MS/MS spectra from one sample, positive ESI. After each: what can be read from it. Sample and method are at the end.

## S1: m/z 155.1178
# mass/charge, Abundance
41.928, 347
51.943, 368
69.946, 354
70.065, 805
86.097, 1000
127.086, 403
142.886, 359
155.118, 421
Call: Ion formula C8H15N2O+; adduct and structure open. Observed at 3.3 min. CE 50.
Assigned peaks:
- 155.118: precursor
- 127.086: C6H11N2O+
- 86.097: C5H12N+
- 70.065: C4H8N+

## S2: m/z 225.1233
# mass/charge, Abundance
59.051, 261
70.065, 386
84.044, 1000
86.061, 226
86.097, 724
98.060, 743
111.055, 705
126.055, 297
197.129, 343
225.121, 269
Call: Ion formula C11H17N2O3+; adduct and structure open. Observed at 3.3 min. CE 50.
Assigned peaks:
- 225.121: precursor
- 126.055: C6H8NO2+
- 111.055: C5H7N2O+
- 98.060: C5H8NO+
- 86.097: C5H12N+
- 86.061: C4H8NO+
- 84.044: C4H6NO+
- 70.065: C4H8N+

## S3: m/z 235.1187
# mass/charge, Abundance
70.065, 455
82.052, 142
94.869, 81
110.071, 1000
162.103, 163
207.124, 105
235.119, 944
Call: Level 2: Cyclo(his-pro) | C11H14N4O2 | [M+H]+ | O=C1NC(Cc2cnc[nH]2)C(=O)N2CCCC12. (Organic acids and derivatives > Carboxylic acids and derivatives). Observed at 3.3 min. CE 50.
Assigned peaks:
- 235.119: precursor
- 207.124: C10H15N4O+
- 162.103: C9H12N3+
- 110.071: C5H8N3+
- 70.065: C4H8N+

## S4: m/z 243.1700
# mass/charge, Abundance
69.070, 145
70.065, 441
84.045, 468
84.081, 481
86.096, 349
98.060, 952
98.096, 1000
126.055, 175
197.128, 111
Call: Ion formula C12H23N2O3+; adduct and structure open. Observed at 3.3 min. CE 50.
Assigned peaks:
- 197.128: C10H17N2O2+
- 126.055: C6H8NO2+
- 98.096: C6H12N+
- 98.060: C5H8NO+
- 86.096: C5H12N+
- 84.081: C5H10N+
- 84.045: C4H6NO+
- 70.065: C4H8N+
- 69.070: C5H9+

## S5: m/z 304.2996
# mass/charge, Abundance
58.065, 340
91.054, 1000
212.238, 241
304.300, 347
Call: Benzododecinium, CCCCCCCCCCCC[N+](C)(C)Cc1ccccc1 or a close isomer (C21H38N, [M]+). Likely class: Benzene and substituted derivatives. Observed at 3.3 min. CE 50.
Candidates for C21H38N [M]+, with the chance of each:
- Benzododecinium, CCCCCCCCCCCC[N+](C)(C)Cc1ccccc1: 0.97
- none of these: 0.03
Assigned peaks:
- 304.300: precursor
- 212.238: C14H30N+
- 91.054: C7H7+
- 58.065: C3H8N+

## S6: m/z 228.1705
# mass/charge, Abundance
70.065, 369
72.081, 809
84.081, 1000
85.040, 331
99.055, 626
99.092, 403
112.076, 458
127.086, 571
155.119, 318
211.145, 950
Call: Ion formula C11H22N3O2+; adduct and structure open. Observed at 3.3 min. CE 50.
Assigned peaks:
- 211.145: C11H19N2O2+
- 155.119: C8H15N2O+
- 127.086: C6H11N2O+
- 112.076: C6H10NO+
- 99.092: C5H11N2+
- 99.055: C4H7N2O+
- 85.040: C3H5N2O+
- 84.081: C5H10N+
- 72.081: C4H10N+
- 70.065: C4H8N+

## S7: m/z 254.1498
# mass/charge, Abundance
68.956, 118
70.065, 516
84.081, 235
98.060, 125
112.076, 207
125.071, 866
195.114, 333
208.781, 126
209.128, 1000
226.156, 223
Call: Ion formula C12H20N3O3+; adduct and structure open. Likely class: Carboxylic acids and derivatives. Observed at 3.2 min. CE 50.
Assigned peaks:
- 226.156: C11H20N3O2+
- 209.128: C11H17N2O2+
- 195.114: C10H15N2O2+
- 125.071: C6H9N2O+
- 112.076: C6H10NO+
- 98.060: C5H8NO+
- 84.081: C5H10N+
- 70.065: C4H8N+

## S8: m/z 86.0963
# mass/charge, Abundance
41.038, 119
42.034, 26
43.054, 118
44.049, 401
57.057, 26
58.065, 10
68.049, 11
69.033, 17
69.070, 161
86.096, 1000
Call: Ion formula C5H12N+; adduct and structure open. May be an in-source fragment. Observed at 3.3 min. CE 50.
Assigned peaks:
- 86.096: precursor
- 69.070: C5H9+
- 44.049: C2H6N+
- 43.054: C3H7+
- 42.034: C2H4N+
- 41.038: C3H5+

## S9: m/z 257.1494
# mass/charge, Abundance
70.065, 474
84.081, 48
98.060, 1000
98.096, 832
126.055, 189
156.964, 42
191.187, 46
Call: Ion formula C12H21N2O4+; adduct and structure open. Likely class: Carboxylic acids and derivatives. Observed at 3.3 min. CE 50.
Candidates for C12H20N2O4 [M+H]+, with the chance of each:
- CCC(C)C(NC(=O)C1CCCN1C=O)C(=O)O (in silico): 0.06
- CC(C)CC(NC(=O)C1CCCN1C=O)C(=O)O (in silico): 0.04
- none of these: 0.90
Assigned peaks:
- 126.055: C6H8NO2+
- 98.096: C6H12N+
- 98.060: C5H8NO+
- 84.081: C5H10N+
- 70.065: C4H8N+

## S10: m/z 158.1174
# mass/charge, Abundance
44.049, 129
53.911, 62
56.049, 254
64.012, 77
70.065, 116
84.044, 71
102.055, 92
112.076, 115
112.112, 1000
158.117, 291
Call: C8H16NO2+; most likely C8H15NO2 as [M+H]+. No structure assigned. Likely class: Carboxylic acids and derivatives. Observed at 3.3 min. CE 50.
Candidates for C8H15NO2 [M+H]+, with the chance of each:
- 2-(ethenylamino)-4-methylpentanoic acid, C=CNC(CC(C)C)C(=O)O: 0.15
- 2-methyl-4-(2-methylpropyl)-1,3-oxazolidin-5-one, CC(C)CC1NC(C)OC1=O: 0.09
- 2-(pentylideneamino)propanoic acid, CCCCC=NC(C)C(=O)O: 0.06
- C=CNC(C(=O)O)C(C)CC (in silico): 0.05
- none of these: 0.65
Assigned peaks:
- 158.117: precursor
- 112.112: C7H14N+
- 112.076: C6H10NO+
- 102.055: C4H8NO2+
- 84.044: C4H6NO+
- 70.065: C4H8N+
- 56.049: C3H6N+
- 44.049: C2H6N+

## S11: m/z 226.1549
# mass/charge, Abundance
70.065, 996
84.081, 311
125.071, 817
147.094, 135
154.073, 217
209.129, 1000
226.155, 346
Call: Ion formula C11H20N3O2+; adduct and structure open. Likely class: Carboxylic acids and derivatives. Observed at 3.2 min. CE 50.
Assigned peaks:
- 226.155: precursor
- 209.129: C11H17N2O2+
- 125.071: C6H9N2O+
- 84.081: C5H10N+
- 70.065: C4H8N+

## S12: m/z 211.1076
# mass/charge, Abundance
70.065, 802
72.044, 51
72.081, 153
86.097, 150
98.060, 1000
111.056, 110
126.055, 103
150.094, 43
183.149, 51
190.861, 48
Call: Ion formula C10H15N2O3+; adduct and structure open. Observed at 3.2 min. CE 50.
Candidates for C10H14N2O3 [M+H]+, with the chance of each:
- Cyclic-Pro-hyp, O=C1C2CC(O)CN2C(=O)C2CCCN12: 0.10
- none of these: 0.90
Assigned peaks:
- 126.055: C6H8NO2+
- 111.056: C5H7N2O+
- 98.060: C5H8NO+
- 86.097: C5H12N+
- 72.081: C4H10N+
- 72.044: C3H6NO+
- 70.065: C4H8N+

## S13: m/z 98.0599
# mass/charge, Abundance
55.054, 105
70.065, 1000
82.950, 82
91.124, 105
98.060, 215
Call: Ion formula C5H8NO+; adduct and structure open. Observed at 3.3 min. CE 50.
Candidates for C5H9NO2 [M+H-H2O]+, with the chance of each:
- Proline, O=C(O)C1CCCN1: 0.11
- none of these: 0.89
Assigned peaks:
- 98.060: precursor
- 70.065: C4H8N+
- 55.054: C4H7+

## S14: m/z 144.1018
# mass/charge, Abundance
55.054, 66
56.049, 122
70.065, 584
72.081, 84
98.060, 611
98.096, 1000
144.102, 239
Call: Ion formula C7H14NO2+; adduct and structure open. Observed at 3.2 min. CE 50.
Assigned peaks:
- 144.102: precursor
- 98.096: C6H12N+
- 98.060: C5H8NO+
- 72.081: C4H10N+
- 70.065: C4H8N+
- 56.049: C3H6N+
- 55.054: C4H7+

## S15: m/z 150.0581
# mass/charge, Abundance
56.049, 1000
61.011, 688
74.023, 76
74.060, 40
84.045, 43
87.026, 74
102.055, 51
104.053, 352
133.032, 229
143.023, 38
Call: C5H11NO2S, seen as [M+H]+. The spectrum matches Methionine, CSCCC(N)C(=O)O (MSI level 2). Regioisomers cannot be ruled out by MS2. Belongs to Organic acids and derivatives > Carboxylic acids and derivatives. Observed at 3.3 min. CE 50.
Assigned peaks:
- 133.032: C5H9O2S+
- 104.053: C4H10NS+
- 102.055: C4H8NO2+
- 87.026: C4H7S+
- 84.045: C4H6NO+
- 74.060: C3H8NO+
- 74.023: C2H4NO2+
- 61.011: C2H5S+
- 56.049: C3H6N+

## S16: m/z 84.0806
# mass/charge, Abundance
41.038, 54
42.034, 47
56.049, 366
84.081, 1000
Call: Ion formula C5H10N+; adduct and structure open. Observed at 3.2 min. CE 50.
Candidates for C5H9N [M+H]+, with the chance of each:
- 1-Piperideine, C1=NCCCC1: 0.05
- Pentanenitrile, CCCCC#N: 0.05
- none of these: 0.90
Assigned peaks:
- 84.081: precursor
- 56.049: C3H6N+
- 42.034: C2H4N+
- 41.038: C3H5+

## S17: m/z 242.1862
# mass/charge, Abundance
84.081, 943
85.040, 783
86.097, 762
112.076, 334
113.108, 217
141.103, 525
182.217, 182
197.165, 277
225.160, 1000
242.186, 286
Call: Ion formula C12H24N3O2+; adduct and structure open. Observed at 3.2 min. CE 50.
Assigned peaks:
- 242.186: precursor
- 225.160: C12H21N2O2+
- 197.165: C11H21N2O+
- 141.103: C7H13N2O+
- 113.108: C6H13N2+
- 112.076: C6H10NO+
- 86.097: C5H12N+
- 85.040: C3H5N2O+
- 84.081: C5H10N+

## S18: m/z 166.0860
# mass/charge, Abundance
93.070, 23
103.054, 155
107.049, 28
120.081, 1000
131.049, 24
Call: Level 2: Phenylalanine | C9H11NO2 | [M+H]+ | NC(Cc1ccccc1)C(=O)O. Class: Organic acids and derivatives / Carboxylic acids and derivatives. Observed at 3.3 min. CE 50.
Assigned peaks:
- 131.049: C9H7O+
- 120.081: C8H10N+
- 107.049: C7H7O+
- 103.054: C8H7+
- 93.070: C7H9+

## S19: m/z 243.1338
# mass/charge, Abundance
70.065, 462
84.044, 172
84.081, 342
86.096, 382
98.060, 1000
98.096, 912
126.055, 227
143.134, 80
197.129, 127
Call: Ion formula C11H19N2O4+; adduct and structure open. Observed at 3.3 min. CE 50.
Assigned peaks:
- 197.129: C10H17N2O2+
- 126.055: C6H8NO2+
- 98.096: C6H12N+
- 98.060: C5H8NO+
- 86.096: C5H12N+
- 84.081: C5H10N+
- 84.044: C4H6NO+
- 70.065: C4H8N+

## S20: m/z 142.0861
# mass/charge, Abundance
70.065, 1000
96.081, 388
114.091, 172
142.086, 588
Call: Ion formula C7H12NO2+; adduct and structure open. Observed at 3.2 min. CE 50.
Candidates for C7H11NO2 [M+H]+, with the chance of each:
- CC1OC(=O)C2CCCN12: 0.14
- none of these: 0.86
Assigned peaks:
- 142.086: precursor
- 114.091: C6H12NO+
- 96.081: C6H10N+
- 70.065: C4H8N+

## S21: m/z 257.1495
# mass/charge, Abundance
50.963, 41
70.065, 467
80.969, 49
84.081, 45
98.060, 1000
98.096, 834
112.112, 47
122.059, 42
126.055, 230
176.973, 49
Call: Ion formula C12H21N2O4+; adduct and structure open. Likely class: Carboxylic acids and derivatives. Observed at 3.2 min. CE 50.
Candidates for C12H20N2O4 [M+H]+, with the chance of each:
- CCC(C)C(NC(=O)C1CCCN1C=O)C(=O)O (in silico): 0.06
- CC(C)CC(NC(=O)C1CCCN1C=O)C(=O)O (in silico): 0.04
- none of these: 0.90
Assigned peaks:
- 126.055: C6H8NO2+
- 122.059: C7H8NO+
- 112.112: C7H14N+
- 98.096: C6H12N+
- 98.060: C5H8NO+
- 84.081: C5H10N+
- 70.065: C4H8N+

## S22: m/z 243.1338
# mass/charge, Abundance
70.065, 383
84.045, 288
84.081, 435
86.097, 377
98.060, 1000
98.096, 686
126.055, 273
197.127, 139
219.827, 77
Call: Ion formula C11H19N2O4+; adduct and structure open. Observed at 3.2 min. CE 50.
Assigned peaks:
- 126.055: C6H8NO2+
- 98.096: C6H12N+
- 98.060: C5H8NO+
- 86.097: C5H12N+
- 84.081: C5H10N+
- 84.045: C4H6NO+
- 70.065: C4H8N+

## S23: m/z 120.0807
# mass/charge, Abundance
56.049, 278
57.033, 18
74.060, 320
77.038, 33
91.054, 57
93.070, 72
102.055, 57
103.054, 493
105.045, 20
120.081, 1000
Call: Ion formula C8H10N+; adduct and structure open. May be an in-source fragment. Observed at 3.2 min. CE 50.
Assigned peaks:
- 120.081: precursor
- 103.054: C8H7+
- 93.070: C7H9+
- 91.054: C7H7+
- 77.038: C6H5+
- 56.049: C3H6N+

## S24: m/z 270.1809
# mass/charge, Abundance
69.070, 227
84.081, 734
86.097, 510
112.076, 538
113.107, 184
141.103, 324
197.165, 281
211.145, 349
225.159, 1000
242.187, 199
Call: Ion formula C13H24N3O3+; adduct and structure open. Observed at 3.3 min. CE 50.
Assigned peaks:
- 242.187: C12H24N3O2+
- 225.159: C12H21N2O2+
- 211.145: C11H19N2O2+
- 197.165: C11H21N2O+
- 141.103: C7H13N2O+
- 113.107: C6H13N2+
- 112.076: C6H10NO+
- 86.097: C5H12N+
- 84.081: C5H10N+
- 69.070: C5H9+

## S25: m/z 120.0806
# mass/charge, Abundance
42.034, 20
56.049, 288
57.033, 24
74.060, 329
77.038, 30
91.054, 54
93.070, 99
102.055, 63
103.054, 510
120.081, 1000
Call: Ion formula C8H10N+; adduct and structure open. May be an in-source fragment. Observed at 3.3 min. CE 50.
Assigned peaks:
- 120.081: precursor
- 103.054: C8H7+
- 93.070: C7H9+
- 91.054: C7H7+
- 77.038: C6H5+
- 56.049: C3H6N+

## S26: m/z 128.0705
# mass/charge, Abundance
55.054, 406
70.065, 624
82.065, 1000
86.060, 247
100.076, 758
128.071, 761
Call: C6H10NO2+; most likely C6H9NO2 as [M+H]+. No structure assigned. Observed at 3.2 min. CE 50.
Assigned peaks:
- 128.071: precursor
- 100.076: C5H10NO+
- 86.060: C4H8NO+
- 82.065: C5H8N+
- 70.065: C4H8N+
- 55.054: C4H7+

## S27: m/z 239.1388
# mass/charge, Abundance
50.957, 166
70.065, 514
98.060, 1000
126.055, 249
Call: Ion formula C12H19N2O3+; adduct and structure open. Observed at 3.3 min. CE 50.
Candidates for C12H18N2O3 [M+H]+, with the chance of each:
- O=C1CCCN1CC(=O)N1CC(O)(C2CC2)C1: 0.14
- none of these: 0.86
Assigned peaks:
- 126.055: C6H8NO2+
- 98.060: C5H8NO+
- 70.065: C4H8N+

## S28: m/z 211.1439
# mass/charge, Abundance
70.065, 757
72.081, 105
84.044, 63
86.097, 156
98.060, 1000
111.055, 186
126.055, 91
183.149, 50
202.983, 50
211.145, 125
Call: Ion formula C11H19N2O2+; adduct and structure open. Observed at 3.3 min. CE 50.
Assigned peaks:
- 211.145: precursor
- 183.149: C10H19N2O+
- 126.055: C6H8NO2+
- 111.055: C5H7N2O+
- 98.060: C5H8NO+
- 86.097: C5H12N+
- 84.044: C4H6NO+
- 72.081: C4H10N+
- 70.065: C4H8N+

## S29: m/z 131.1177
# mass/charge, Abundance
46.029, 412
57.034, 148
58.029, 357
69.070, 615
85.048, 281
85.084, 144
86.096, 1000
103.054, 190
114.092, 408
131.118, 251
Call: C6H15N2O+; most likely C6H14N2O as [M+H]+. No structure assigned. Likely class: Carboxylic acids and derivatives. Observed at 3.3 min. CE 50.
Candidates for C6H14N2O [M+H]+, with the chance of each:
- N-(5-aminopentyl)formamide, NCCCCCNC=O: 0.45
- none of these: 0.55
Assigned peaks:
- 131.118: precursor
- 114.092: C6H12NO+
- 86.096: C5H12N+
- 69.070: C5H9+
- 58.029: C2H4NO+
- 57.034: C3H5O+
- 46.029: CH4NO+

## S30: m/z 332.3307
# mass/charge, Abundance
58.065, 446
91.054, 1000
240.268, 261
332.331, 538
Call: Benzyl-dimethyl-tetradecylammonium, CCCCCCCCCCCCCC[N+](C)(C)Cc1ccccc1 or a close isomer (C23H42N, [M]+). Likely class: Benzene and substituted derivatives. Observed at 3.3 min. CE 50.
Candidates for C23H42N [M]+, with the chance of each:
- Benzyl-dimethyl-tetradecylammonium, CCCCCCCCCCCCCC[N+](C)(C)Cc1ccccc1: 0.97
- none of these: 0.03
Assigned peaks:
- 332.331: precursor
- 240.268: C16H34N+
- 91.054: C7H7+
- 58.065: C3H8N+

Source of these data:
Instrument: Thermo Orbitrap Exploris 240
Run type: blank
Sample: material: Bacterial cells
Data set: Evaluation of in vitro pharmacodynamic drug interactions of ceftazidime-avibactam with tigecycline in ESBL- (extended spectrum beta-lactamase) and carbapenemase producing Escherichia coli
